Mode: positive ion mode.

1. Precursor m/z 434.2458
large, above 30% of base peak: m/z 86.097 [C5H12N+]	170.096 [C12H12N+]	336.174 [C17H26N3O2S+]
medium, 5-30%: m/z 71.086 [C5H11+]	168.081	169.088 [C12H11N+•]	171.104	174.091 [C11H12NO+]	234.058 [C12H12NO2S+]	319.147 [C17H23N2O2S+]
Annotation?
Likely formula C23H35N3O3S ([M+H]+, ion C23H36N3O3S+). (p = 0.96). RT = 20.1 min.
Candidates for C23H35N3O3S [M+H]+, with the chance of each: CC(C)C(C)C(=O)NCCCCCNS(=O)(=O)c1cccc2c(N(C)C)cccc12 (in silico) 0.10; CCCCCC(=O)NCCCCCNS(=O)(=O)c1cccc2c(N(C)C)cccc12 (in silico) 0.03; something else 0.87

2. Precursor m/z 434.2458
large, above 30% of base peak: m/z 86.097 [C5H12N+]	170.096 [C12H12N+]	336.174 [C17H26N3O2S+]
medium, 5-30%: m/z 71.086 [C5H11+]	168.081	169.088 [C12H11N+•]	171.104 [C12H13N+•]	174.091 [C11H12NO+]	234.058 [C12H12NO2S+]	319.147
What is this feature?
Likely formula C23H35N3O3S ([M+H]+, ion C23H36N3O3S+). Likely class: Naphthalenes. (p = 0.96). RT = 20.1 min.
Candidates for C23H35N3O3S [M+H]+, with the chance of each: CC(C)C(C)C(=O)NCCCCCNS(=O)(=O)c1cccc2c(N(C)C)cccc12 (in silico) 0.10; CCCCCC(=O)NCCCCCNS(=O)(=O)c1cccc2c(N(C)C)cccc12 (in silico) 0.03; something else 0.87

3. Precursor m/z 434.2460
large, above 30% of base peak: m/z 86.097 [C5H12N+]	170.096 [C12H12N+]	336.174 [C17H26N3O2S+]
medium, 5-30%: m/z 71.086 [C5H11+]	168.081	169.088 [C12H11N+•]	171.104 [C12H13N+•]	174.091 [C11H12NO+]	234.058 [C12H12NO2S+]	319.147 [C17H23N2O2S+]
Identity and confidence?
Likely formula C23H35N3O3S ([M+H]+, ion C23H36N3O3S+). Likely class: Naphthalenes. (p = 0.94). RT = 20.1 min.
Candidates for C23H35N3O3S [M+H]+, with the chance of each: CC(C)C(C)C(=O)NCCCCCNS(=O)(=O)c1cccc2c(N(C)C)cccc12 (in silico) 0.21; something else 0.79

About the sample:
Source given for the study: environmental samples
Method: carboxylic derivatization
Title: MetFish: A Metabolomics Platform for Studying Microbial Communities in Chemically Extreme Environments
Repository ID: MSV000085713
